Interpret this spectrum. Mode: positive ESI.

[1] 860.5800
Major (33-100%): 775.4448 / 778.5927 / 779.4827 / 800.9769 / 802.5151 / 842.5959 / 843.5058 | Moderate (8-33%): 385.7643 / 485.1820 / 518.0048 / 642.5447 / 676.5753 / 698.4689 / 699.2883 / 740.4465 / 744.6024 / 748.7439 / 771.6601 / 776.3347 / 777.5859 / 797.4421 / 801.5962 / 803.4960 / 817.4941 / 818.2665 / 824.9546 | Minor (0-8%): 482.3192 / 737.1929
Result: No confident match or formula. Retention time: 732 s.

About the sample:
Source: Homo sapiens
MS platform: LTQ Velos ETD
Method: LC-MS/MS lipidomics positive mode
Material: blood plasma
Clinical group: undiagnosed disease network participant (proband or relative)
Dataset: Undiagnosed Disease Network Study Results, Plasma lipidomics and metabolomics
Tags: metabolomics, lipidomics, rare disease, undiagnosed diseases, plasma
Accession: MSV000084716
